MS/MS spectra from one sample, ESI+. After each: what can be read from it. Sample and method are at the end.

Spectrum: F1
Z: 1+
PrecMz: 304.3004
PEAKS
91.054,0.209 = C7H7+;92.056,0.007
102.092,0.006;115.023,0.005
120.996,0.005;150.041,0.005
155.073,0.005;155.111,0.005
165.068,0.005;177.025,0.005
212.238,0.110 = C14H30N+ (loss of C7H8);213.244,0.010
263.069,0.005;304.301,1.000 = precursor
Assignment: [M]+ of C21H38N: Benzododecinium, CCCCCCCCCCCC[N+](C)(C)Cc1ccccc1, or an isomer much like it. Confidence 0.93. RT 4.7 min.
Chance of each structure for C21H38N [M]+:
- Benzododecinium, CCCCCCCCCCCC[N+](C)(C)Cc1ccccc1: 93%
- none of these: 7%

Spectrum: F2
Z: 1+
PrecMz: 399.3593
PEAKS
83.086,0.025;85.099,0.026
95.084,0.029;97.061,0.014
123.040,0.036;137.058,0.014
139.037,0.022;175.001,0.013
188.970,0.018;224.995,0.018
226.074,0.013;227.128,0.013
241.023,0.019;281.016,0.012
281.824,0.016;296.295,1.000 = C19H38NO+
297.300,0.184;298.025,0.015
323.977,0.013;339.078,0.013
353.040,0.017;371.052,0.141
372.056,0.014;377.944,0.014
389.061,0.029;397.134,0.024
397.178,0.019;399.360,0.051 = precursor
Assignment: Ion C23H47N2O3+, likely [M+H]+ of C23H46N2O3; structure open. Confidence 0.99. RT 4.8 min.
Chance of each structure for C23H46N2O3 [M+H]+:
- pendecamaine, CCCCCCCCCCCCCCCC(=O)NCCC[N+](C)(C)CC(=O)[O-]: 49%
- none of these: 51%

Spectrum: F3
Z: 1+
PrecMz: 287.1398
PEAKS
96.077,0.072;100.075,0.148
101.055,0.078;110.060,0.145 = C6H8NO+
115.055,0.197 = C9H7+;117.072,0.061
118.066,0.315 = C8H8N+;119.084,0.077
120.081,0.087 = C8H10N+;130.064,0.434
131.073,0.102 = C9H9N+•;140.050,0.057 = C10H6N+
142.065,0.213 = C10H8N+;144.084,0.154
146.060,0.768 = C9H8NO+;147.064,0.059
156.061,0.097;158.080,0.169
159.095,0.054;188.071,1.000 = C11H10NO2+ (loss of C5H9NO)
189.070,0.088 = C15H9+ (loss of CH10N2O3);195.029,0.052
205.095,0.086;210.109,0.067
229.096,0.279;230.106,0.050
241.136,0.081;287.140,0.487 = precursor
Assignment: Ion C16H19N2O3+, likely [M+H]+ of C16H18N2O3; structure open. Confidence 0.94. RT 3.1 min.
Chance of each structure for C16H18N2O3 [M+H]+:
- CC(=O)C=C(C)NC(Cc1c[nH]c2ccccc12)C(=O)O: 49%
- none of these: 51%

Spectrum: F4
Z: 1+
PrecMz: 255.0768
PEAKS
99.047,0.009;127.053,0.026 = C10H7+
128.056,0.021;137.094,0.010
140.050,0.020;153.053,0.014
154.065,0.213 = C11H8N+;155.060,0.024 = C10H7N2+
164.050,0.014;179.059,0.020
180.070,0.013;181.076,0.443 = C12H9N2+ (loss of C2H2O3)
181.142,0.011;182.063,0.042
182.078,0.047;185.069,0.009
208.135,0.026;209.071,0.378 = C13H9N2O+ (loss of CH2O2)
210.075,0.065;211.074,0.008
223.081,0.012;224.065,0.008
227.082,0.527 = C13H11N2O2+ (loss of CO);228.085,0.073
237.026,0.009;237.067,0.346 = C14H9N2O2+ (loss of H2O)
238.071,0.048;255.077,1.000 = precursor
Assignment: Ion formula C14H11N2O3+; adduct and structure open. Confidence 1.00. RT 3.3 min.

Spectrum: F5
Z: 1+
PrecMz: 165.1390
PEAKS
80.048,0.017;82.065,0.349 = C5H8N+ (loss of C5H9N)
83.068,0.050;84.961,0.073
91.030,0.022;95.088,0.024
96.026,0.029;96.081,0.426 = C6H10N+ (loss of C4H7N)
97.082,0.037;111.117,0.931 = C8H15+ (loss of C2H2N2)
112.121,0.049;117.043,0.025
120.057,0.053;120.080,0.041 = C8H10N+ (loss of C2H7N)
121.019,0.020;121.101,0.117 = C9H13+ (loss of CH4N2)
125.986,0.024;129.063,0.041
138.128,1.000 = C9H16N+ (loss of HCN);139.132,0.077
140.064,0.028;141.069,0.082
142.059,0.019;143.995,0.018
150.079,0.028;153.079,0.019
156.035,0.037;165.140,0.141 = precursor
Assignment: Ion C10H17N2+, likely [M+H]+ of C10H16N2; structure open. Confidence 0.96. RT 3.5 min.
Chance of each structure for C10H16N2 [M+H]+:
- 2,5-diisocyano-2,5-dimethylhexane, [C-]#[N+]C(C)(C)CCC(C)(C)[N+]#[C-]: 30%
- 1,8-diisocyanooctane, [C-]#[N+]CCCCCCCC[N+]#[C-]: 15%
- 2,2,5,5-tetramethylhexanedinitrile, CC(C)(C#N)CCC(C)(C)C#N: 11%
- 2,5-diisocyano-2,4-dimethylhexane, [C-]#[N+]C(C)C(C)CC(C)(C)[N+]#[C-]: 5%
- none of these: 39%

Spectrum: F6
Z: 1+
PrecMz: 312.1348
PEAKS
118.066,0.028 = C8H8N+;120.083,0.020
128.061,0.023;129.069,0.060 = C10H9+
130.066,0.024 = C9H8N+;137.072,0.020 = C7H9N2O+
143.073,0.026;144.082,0.039 = C10H10N+
146.060,0.068 = C9H8NO+;154.066,0.030 = C11H8N+
156.081,0.275 = C11H10N+;157.086,0.026
167.072,0.033 = C12H9N+•;168.080,0.059
170.059,0.020;170.097,0.025 = C12H12N+
178.064,0.018 = C13H8N+;180.081,0.042 = C13H10N+
182.098,0.024 = C13H12N+;188.071,0.139 = C11H10NO2+
189.072,0.019;194.097,0.068 = C14H12N+
221.107,0.032 = C15H13N2+ (loss of C2H5NO3);266.127,0.035
271.190,0.024;295.108,0.314 = C17H15N2O3+ (loss of NH3)
296.109,0.060;312.135,1.000 = precursor
Assignment: Ion formula C17H18N3O3+; adduct and structure open. Confidence 0.99. RT 2.9 min.

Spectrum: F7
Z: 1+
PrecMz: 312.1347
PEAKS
118.064,0.028 = C8H8N+;128.062,0.034
129.069,0.079 = C10H9+;130.065,0.040 = C9H8N+
144.080,0.032;146.060,0.064 = C9H8NO+
154.065,0.035 = C11H8N+;155.072,0.022 = C8H11O3+
156.081,0.354 = C11H10N+;157.084,0.040
167.073,0.068 = C12H9N+•;168.081,0.102 = C12H10N+
169.080,0.027;170.096,0.044 = C12H12N+
180.080,0.091 = C13H10N+;181.087,0.031
182.094,0.027;188.071,0.085 = C11H10NO2+
193.088,0.039;194.096,0.120 = C14H12N+
195.095,0.031;207.090,0.026
222.091,0.037 = C15H12NO+ (loss of C2H6N2O2);223.088,0.029 = C14H11N2O+ (loss of C3H7NO2)
223.122,0.027;295.109,0.486 = C17H15N2O3+ (loss of NH3)
296.112,0.083;312.135,1.000 = precursor
Assignment: Ion C17H18N3O3+, likely [M+H]+ of C17H17N3O3; structure open. Confidence 0.98. RT 2.9 min.

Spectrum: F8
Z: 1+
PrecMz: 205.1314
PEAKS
178.121,0.276 = C9H17NNaO+ (loss of HCN);179.124,0.040
188.069,0.006;196.132,0.005
205.131,1.000 = precursor
Assignment: Ion formula C10H18N2NaO+; adduct and structure open. Confidence 0.94. RT 2.9 min.

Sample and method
Organism: Eggerthella lenta
Acquired on: maXis
Preparation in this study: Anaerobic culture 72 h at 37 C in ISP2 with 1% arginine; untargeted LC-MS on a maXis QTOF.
Sample: setting: anaerobic, 37 C; method: maXis; time: 72 h; medium: ISP2 with 1% arginine; strain: W1BHI6
Study: UCSF E lenta cultures of 30 isolates
Keywords: culture
